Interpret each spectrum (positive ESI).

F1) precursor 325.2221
57.0340 100 C3H5O+
59.0497 57 C3H7O+
73.0289 38 C3H5O2+
75.0443 71 C3H7O2+
87.0446 8 C4H7O2+
97.0652 10 C6H9O+
99.0806 9 C6H11O+
113.0603 11 C6H9O2+
115.0756 48 C6H11O2+
133.0859 63 C6H13O3+
191.0132 7
191.1281 11 C9H19O4+
265.0854 9
311.2916 7
Call: C15H33O7+; most likely C15H32O7 as [M+H]+. No structure assigned. (p = 0.92). Observed at 2.1 min.
Chance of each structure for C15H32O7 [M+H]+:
- CC(O)COCC(COCC(C)OCC(C)O)OCC(C)O 12%
- CC(O)COC(C)COCC(O)COC(C)COC(C)CO 5%
- something else 83%

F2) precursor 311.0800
68.0499 4
92.0496 18 C6H6N+
108.0445 42 C6H6NO+
110.0600 4 C6H8NO+
127.0503 3 C5H7N2O2+
154.0613 3 C6H8N3O2+
155.0691 6
156.0116 79 C6H6NO2S+
156.0770 94 C6H10N3O2+
173.0582 4
218.0233 12 C6H8N3O4S+ loss of C6H7N
230.0802 4
245.1035 21 C12H13N4O2+ loss of H2O2S
311.0805 100 C12H15N4O4S+ precursor
Call: [M+H]+, C12H14N4O4S, COc1cc(NS(=O)(=O)c2ccc(N)cc2)nc(OC)n1, Sulfadimethoxine [level 2] The isomer Sulfadoxine (COc1ncnc(NS(=O)(=O)c2ccc(N)cc2)c1OC) fits about as well. (Benzenoids / Benzene and substituted derivatives). Observed at 2.6 min.

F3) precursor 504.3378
62.0605 4
70.1028 4
78.9937 3
81.0701 5 C6H9+
87.0445 18 C4H7O2+
89.0598 85 C4H9O2+
102.0915 100
123.1176 24 C9H15+
133.0860 46 C6H13O3+
177.1130 19 C8H17O4+
184.1687 5
334.8472 4
335.3816 5
387.2550 5
Call: Ion formula C22H50NO11+; adduct and structure open. Class: Organooxygen compounds. (p = 0.95). Observed at 2.2 min.

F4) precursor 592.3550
59.0500 4 C3H7O+
70.9422 5
73.0287 97 C3H5O2+
87.0444 20 C4H7O2+
88.9713 5
89.0599 100 C4H9O2+
117.0550 6 C5H9O3+
117.9693 5
133.0861 56 C6H13O3+
177.1127 8 C8H17O4+
205.1083 8 C9H17O5+
221.0887 5
275.2926 5
295.0357 6
Call: C25H54NO14+; most likely C25H50O14 as [M+NH4]+. No structure assigned. Class: Carboxylic acids and derivatives. (p = 0.97). Observed at 2.3 min.
Chance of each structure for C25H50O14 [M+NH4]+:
- O=COCCOCCOCCOCCOCCOCCOCCOCCOCCOCCOCCOCCO (in silico) 19%
- COC(=O)COCCOCCOCCOCCOCCOCCOCCOCCOCCOCCOCCO 5%
- O=C(O)CCOCCOCCOCCOCCOCCOCCOCCOCCOCCOCCOCCO 4%
- something else 72%

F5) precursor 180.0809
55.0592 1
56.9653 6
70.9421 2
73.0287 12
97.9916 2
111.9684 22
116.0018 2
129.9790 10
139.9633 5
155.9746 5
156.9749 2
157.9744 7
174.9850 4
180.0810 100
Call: Unknown. Observed at 1.9 min.

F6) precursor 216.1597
58.0293 7 C2H4NO+
72.0812 37 C4H10N+
74.0603 100 C3H8NO+
76.0397 33 C2H6NO2+
81.0702 15 C6H9+
94.0561 4
100.0758 30 C5H10NO+
111.0443 17 C6H7O2+
123.1169 40 C9H15+ loss of C2H7NO3
133.9275 9
151.9380 23
155.0707 23
157.0262 9
173.0812 26
Call: C11H22NO3+; most likely C11H21NO3 as [M+H]+. No structure assigned. (p = 0.96). Observed at 2.1 min.
Chance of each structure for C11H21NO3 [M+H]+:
- (1-hydroxy-2,2,6,6-tetramethylpiperidin-4-yl) acetate, CC(=O)OC1CC(C)(C)N(O)C(C)(C)C1 (in silico) 9%
- (1-hydroxy-2,2,5,6-tetramethylpiperidin-4-yl) acetate, CC(=O)OC1CC(C)(C)N(O)C(C)C1C 5%
- (4-hydroxy-2,2,6,6-tetramethylpiperidin-1-yl) acetate, CC(=O)ON1C(C)(C)CC(O)CC1(C)C 4%
- something else 82%

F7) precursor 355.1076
73.0287 6 C3H5O2+
89.0601 6 C4H9O2+
156.0119 3
186.0665 3
200.0822 8 C11H10N3O+
242.0933 6 C13H12N3O2+
243.0878 16 C12H11N4O2+
244.0957 20 C12H12N4O2+•
257.1032 15 C13H13N4O2+ loss of CH6O3S
259.1190 100 C13H15N4O2+ loss of CH4O3S
260.1227 7
305.0699 92 C13H13N4O3S+ loss of CH6O2
306.0721 9
323.0808 3
Call: C14H19N4O5S+; most likely C14H18N4O5S as [M+H]+. No structure assigned. (p = 0.96). Observed at 2.9 min.

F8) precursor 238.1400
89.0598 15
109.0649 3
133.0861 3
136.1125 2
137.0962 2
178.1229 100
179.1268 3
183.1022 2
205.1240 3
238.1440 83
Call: No annotation. Observed at 3.4 min.

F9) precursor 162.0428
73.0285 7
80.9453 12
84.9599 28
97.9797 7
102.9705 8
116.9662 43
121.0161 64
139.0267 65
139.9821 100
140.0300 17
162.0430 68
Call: No annotation. Observed at 3.4 min.

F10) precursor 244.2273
86.0603 4
100.0760 16 C5H10NO+
226.2170 100 C14H28NO+ loss of H2O
227.2213 4
244.2274 31 C14H30NO2+ precursor
Call: C14H30NO2+; most likely C14H29NO2 as [M+H]+. No structure assigned. (p = 0.95). Observed at 3.1 min.

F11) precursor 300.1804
58.0657 19 C3H8N+
81.0702 10 C6H9+
86.0602 68 C4H8NO+
89.0600 7 C4H9O2+
95.0856 4
100.0759 5 C5H10NO+
112.0758 11 C6H10NO+
115.0390 3
123.1170 100 C9H15+
124.1205 5
133.0862 4
168.1387 33 C10H18NO+
193.1389 3
300.1796 6 C15H26NO5+ precursor
Call: Ion formula C15H26NO5+; adduct and structure open. (p = 1.00). Observed at 3.0 min.

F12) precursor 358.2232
81.0702 10 C6H9+
84.0807 3
87.0442 33 C4H7O2+
115.0394 5 C5H7O3+
123.1169 32 C9H15+
144.1021 100 C7H14NO2+
145.0504 3
170.1174 3
202.1078 12 C9H16NO4+
294.0331 2
358.2229 36 C18H32NO6+ precursor
Call: Ion formula C18H32NO6+; adduct and structure open. (p = 0.91). Observed at 1.9 min.

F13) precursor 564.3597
87.0443 11 C4H7O2+
89.0599 100 C4H9O2+ (piece *CCOCCO)
107.0706 3
131.0707 4 C6H11O3+
133.0861 62 C6H13O3+ (piece *CCOCCOCCO)
175.0970 3 C8H15O4+
177.1124 21 C8H17O4+ (piece *CCOCCOCCOCCO)
221.1390 3 C10H21O5+ (piece *CCOCCOCCOCCOCCO)
447.3479 3
547.3334 4 C24H51O13+ loss of NH3
Call: Level 2: dodecaethylene glycol | C24H50O13 | [M+NH4]+ | OCCOCCOCCOCCOCCOCCOCCOCCOCCOCCOCCOCCO. Class: Organooxygen compounds. Observed at 2.1 min.

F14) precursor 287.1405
57.0704 23 C4H9+
175.0157 100 C6H8O4P+
176.0190 4
231.0782 25 C10H16O4P+ loss of C4H8
240.9102 3
Call: C14H24O4P+; most likely C14H23O4P as [M+H]+. No structure assigned. (p = 0.99). Observed at 3.1 min.
Chance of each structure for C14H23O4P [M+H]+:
- (2,4-ditert-butylphenyl) dihydrogen phosphate, CC(C)(C)c1ccc(OP(=O)(O)O)c(C(C)(C)C)c1 30%
- (3,5-ditert-butylphenyl) dihydrogen phosphate, CC(C)(C)c1cc(OP(=O)(O)O)cc(C(C)(C)C)c1 20%
- something else 50%

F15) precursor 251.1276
62.0949 3
69.0340 4
80.9482 20
82.9451 5
91.0754 3
109.0651 4
121.0284 6 C7H5O2+
149.0599 97 C9H9O2+
175.9480 3
205.1227 100 C13H17O2+ loss of CH2O2
233.1172 82 C14H17O3+ loss of H2O
251.1258 5 C14H19O4+ precursor
Call: C14H19O4+; most likely C14H18O4 as [M+H]+. No structure assigned. Class: Organooxygen compounds. (p = 0.99). Observed at 3.2 min.
Chance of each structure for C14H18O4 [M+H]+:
- 5-(4-ethoxyphenyl)-3-methyl-5-oxopentanoic acid, CCOc1ccc(C(=O)CC(C)CC(=O)O)cc1 22%
- 6-(4-ethoxyphenyl)-6-oxohexanoic acid, CCOc1ccc(C(=O)CCCCC(=O)O)cc1 17%
- something else 61%

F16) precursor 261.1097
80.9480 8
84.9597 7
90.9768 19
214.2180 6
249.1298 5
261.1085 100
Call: No annotation. Observed at 3.0 min.

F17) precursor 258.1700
58.0656 2
67.0547 2
81.0701 26 C6H9+
84.0809 4
95.0857 4 C7H11+
101.0236 2
123.1169 100 C9H15+
124.1203 6
217.9898 2
236.0013 3
258.1704 11 C13H24NO4+ precursor
Call: Ion formula C13H24NO4+; adduct and structure open. (p = 1.00). Observed at 2.0 min.

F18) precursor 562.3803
59.0497 9 C3H7O+
87.0443 10 C4H7O2+
89.0598 100 C4H9O2+
133.0863 42 C6H13O3+
177.1121 15 C8H17O4+
197.9189 7
202.0251 7
363.8507 8
Call: C25H56NO12+; most likely C25H52O12 as [M+NH4]+. No structure assigned. Class: Organooxygen compounds. (p = 0.97). Observed at 2.4 min.
Chance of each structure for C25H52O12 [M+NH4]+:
- CC(C)OCCOCCOCCOCCOCCOCCOCCOCCOCCOCCOCCO 6%
- CCOCCOCCOCCOCCOCCOCCOCCOCCOCCOCCOCCOC 5%
- CC(COCCOCCOCCOCCOCCO)OCC(C)OCC(C)OCCOCCOCCO (in silico) 4%
- something else 85%

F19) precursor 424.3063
62.0605 5 C2H8NO+
81.0702 6 C6H9+
84.0809 3
102.0915 100 C5H12NO+
103.0948 3
123.1170 19 C9H15+
128.1073 4 C7H14NO+
302.1962 6 C15H28NO5+
424.3062 29 C24H42NO5+ precursor
Call: Ion formula C24H42NO5+; adduct and structure open. (p = 0.99). Observed at 3.3 min.

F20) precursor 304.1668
57.0704 19 C4H9+
90.9769 5
91.0547 3
175.0158 100 C6H8O4P+
231.0784 91 C10H16O4P+ loss of C4H11N
232.0828 2
287.1407 11 C14H24O4P+ loss of NH3
Call: C14H27NO4P+; most likely C14H23O4P as [M+NH4]+. No structure assigned. (p = 0.97). Observed at 3.1 min.
Chance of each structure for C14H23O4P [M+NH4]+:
- dibutyl phenyl phosphate, CCCCOP(=O)(OCCCC)Oc1ccccc1 10%
- (2,4-ditert-butylphenyl) dihydrogen phosphate, CC(C)(C)c1ccc(OP(=O)(O)O)c(C(C)(C)C)c1 9%
- (3,5-ditert-butylphenyl) dihydrogen phosphate, CC(C)(C)c1cc(OP(=O)(O)O)cc(C(C)(C)C)c1 5%
- something else 76%

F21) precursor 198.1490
74.0968 3
79.0546 3
81.0701 22 C6H9+
83.0731 5
100.0758 100 C5H10NO+ loss of C6H10O
101.0792 3
106.9922 3
123.1165 3
124.0758 4
125.0025 7
133.9682 3
142.0865 5 C7H12NO2+ loss of C4H8
158.0025 4
198.1491 63 C11H20NO2+ precursor
Call: Ion formula C11H20NO2+; adduct and structure open. (p = 1.00). Observed at 2.5 min.

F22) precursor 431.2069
71.9751 3
80.9481 3
90.9767 3
93.0695 3
107.0858 24 C8H11+
119.0857 100 C9H11+
135.0805 49 C9H11O+
177.8332 3
Call: Ion formula C24H31O7+; adduct and structure open. (p = 0.98). Observed at 3.1 min.

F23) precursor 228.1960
67.0545 29 C5H7+
69.0702 21 C5H9+
81.0702 36 C6H9+
83.0857 43 C6H11+
95.0856 100 C7H11+
97.1013 27 C7H13+
109.1015 57 C8H13+
119.0858 16 C9H11+
133.1014 22 C10H13+ loss of C3H13NO2
159.0080 17
163.9408 31
175.1482 52 C13H19+ loss of 2 H2O + NH3
181.9507 10
193.1589 22 C13H21O+ loss of H2O + NH3
Call: Ion formula C13H26NO2+; adduct and structure open. (p = 1.00). Observed at 3.3 min.

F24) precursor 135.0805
71.0294 3
73.0289 3
73.0652 4
79.0545 4
91.0545 10 C7H7+ loss of C2H4O
105.0702 8 C8H9+ loss of CH2O
107.0492 6 C7H7O+ loss of C2H4
107.0857 100 C8H11+ loss of CO
108.0889 4
109.0650 7 C7H9O+ loss of C2H2
109.0765 3
119.0607 3
135.0807 9 C9H11O+ precursor
Call: Ion formula C9H11O+; adduct and structure open. Class: Benzene and substituted derivatives. (p = 1.00). Observed at 3.3 min.

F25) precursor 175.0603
55.0548 20 C4H7+
61.0289 16 C2H5O2+
69.0339 100 C4H5O+
81.0338 21 C5H5O+ loss of C2H6O4
83.0494 69 C5H7O+ loss of C2H4O4
85.0286 35 C4H5O2+ loss of C3H6O3
87.0443 36 C4H7O2+ loss of C3H4O3
92.9004 16
99.0444 23 C5H7O2+ loss of C2H4O3
111.0442 34 C6H7O2+ loss of CH2O2 + H2O
129.0547 37 C6H9O3+ loss of CH2O2
133.9273 23
147.0653 47 C6H11O4+ loss of CO
151.9375 43
Call: Ion formula C7H11O5+; adduct and structure open. (p = 1.00). Observed at 3.0 min.

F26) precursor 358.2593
57.0705 2
84.0808 4
85.0651 4
101.0235 14 C4H5O3+
102.0914 14 C5H12NO+
123.1169 2
145.0496 9 C6H9O4+
184.1698 2
201.1126 14 C10H17O4+
218.1387 21 C10H20NO4+
258.1701 93 C13H24NO4+
259.1733 4
358.2592 100 C19H36NO5+ precursor
Call: C19H36NO5+; most likely C19H35NO5 as [M+H]+. No structure assigned. (p = 0.98). Observed at 2.5 min.
Chance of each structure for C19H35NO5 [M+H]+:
- CCCCOC(=O)CCC(=O)OCCN1C(C)(C)CC(O)CC1(C)C (in silico) 20%
- CC(C)COC(=O)CCC(=O)OCCN1C(C)(C)CC(O)CC1(C)C (in silico) 3%
- something else 77%

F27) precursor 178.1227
55.9345 2
58.0656 24 C3H8N+
73.0287 36
78.0355 2
88.0217 16
91.0543 8 C7H7+ loss of C4H9NO
116.9247 2
119.0494 44 C8H7O+ loss of C3H9N
128.9506 3
155.9745 4
178.1226 100 C11H16NO+ precursor
Call: Ion formula C11H16NO+; adduct and structure open. (p = 1.00). Observed at 3.3 min.
Chance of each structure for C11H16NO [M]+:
- trimethyl(phenacyl)azanium, C[N+](C)(C)CC(=O)c1ccccc1 40%
- (2-formylphenyl)methyl-trimethylazanium, C[N+](C)(C)Cc1ccccc1C=O 14%
- (3-formylphenyl)methyl-trimethylazanium, C[N+](C)(C)Cc1cccc(C=O)c1 10%
- (4-formylphenyl)methyl-trimethylazanium, C[N+](C)(C)Cc1ccc(C=O)cc1 3%
- something else 33%

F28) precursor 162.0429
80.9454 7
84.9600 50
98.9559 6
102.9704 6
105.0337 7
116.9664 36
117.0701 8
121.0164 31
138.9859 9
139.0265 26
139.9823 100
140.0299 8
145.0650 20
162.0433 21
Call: Unknown. Observed at 3.0 min.

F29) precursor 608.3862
87.0443 13 C4H7O2+
89.0598 100 C4H9O2+
133.0860 62 C6H13O3+
177.1124 16 C8H17O4+
221.1385 6 C10H21O5+
371.2271 2
447.3470 2
591.3610 2
Call: Formula C26H54O14, ion [M+NH4]+. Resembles HO-PEG13-OH (OCCOCCOCCOCCOCCOCCOCCOCCOCCOCCOCCOCCOCCO) but not peak for peak; possibly an isomer. Observed at 2.2 min.

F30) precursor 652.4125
87.0443 16 C4H7O2+
89.0599 100 C4H9O2+
131.0705 4 C6H11O3+
133.0861 65 C6H13O3+
177.1123 20 C8H17O4+
Call: Formula C28H58O15, ion [M+NH4]+. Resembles HO-PEG14-OH (C(O)COCCOCCOCCOCCOCCOCCOCCOCCOCCOCCOCCOCCOCCO) but not peak for peak; possibly an isomer. Observed at 2.2 min.

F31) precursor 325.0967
87.0442 2
92.0497 13 C6H6N+
108.0444 29 C6H6NO+
142.0614 33 C5H8N3O2+
156.0115 85 C6H6NO2S+
157.0152 2
170.0925 29 C7H12N3O2+
231.0874 7 C11H11N4O2+ loss of C2H6O2S
232.0385 4 C7H10N3O4S+ loss of C6H7N
259.1187 2
297.0645 21
325.0967 100 C13H17N4O4S+ precursor
Call: C13H17N4O4S+; most likely C13H16N4O4S as [M+H]+. No structure assigned. Class: Benzene and substituted derivatives. (p = 1.00). Observed at 2.9 min.
Chance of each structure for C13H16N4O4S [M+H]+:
- CCOc1nc(NS(=O)(=O)c2ccc(N)cc2)cc(OC)n1 (in silico) 9%
- CCOc1cc(NS(=O)(=O)c2ccc(N)cc2)nc(OC)n1 (in silico) 5%
- CCOc1cc(OC)nc(NS(=O)(=O)c2ccc(N)cc2)n1 (in silico) 3%
- something else 83%

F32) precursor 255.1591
57.0704 9 C4H9+
95.0857 4 C7H11+
109.1013 18 C8H13+
125.0962 4 C8H13O+
135.0805 3
137.0964 5 C9H13O+
139.0755 12 C8H11O2+
149.1328 12 C11H17+
151.1483 10 C11H19+
167.1433 8 C11H19O+ loss of C3H4O3
193.1590 3
195.1382 100 C12H19O2+ loss of C2H4O2
196.1417 6
255.1594 8 C14H23O4+ precursor
Call: C14H23O4+; most likely C14H22O4 as [M+H]+. No structure assigned. (p = 0.91). Observed at 3.3 min.

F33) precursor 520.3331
87.0442 9 C4H7O2+
89.0598 100 C4H9O2+ (piece *CCOCCO)
107.0704 2
131.0702 3 C6H11O3+
133.0861 64 C6H13O3+ (piece *CCOCCOCCO)
177.1124 16 C8H17O4+ (piece *CCOCCOCCOCCO)
221.1389 3 C10H21O5+ (piece *CCOCCOCCOCCOCCO)
503.3065 5 C22H47O12+ loss of NH3
Call: Level 2: undecaethylene glycol | C22H46O12 | [M+NH4]+ | O(CCOCCO)CCOCCOCCOCCOCCOCCOCCOCCOCCO Regioisomers cannot be ruled out by MS2. Compound class: Organic oxygen compounds > Organooxygen compounds. Observed at 2.0 min.

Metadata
Acquired on: Q Exactive
Study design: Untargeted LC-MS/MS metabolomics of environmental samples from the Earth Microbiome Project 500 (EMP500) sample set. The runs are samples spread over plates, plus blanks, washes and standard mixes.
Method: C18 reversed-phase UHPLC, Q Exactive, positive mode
Run type: blank
Project: EMP 500 Metabolomics
Repository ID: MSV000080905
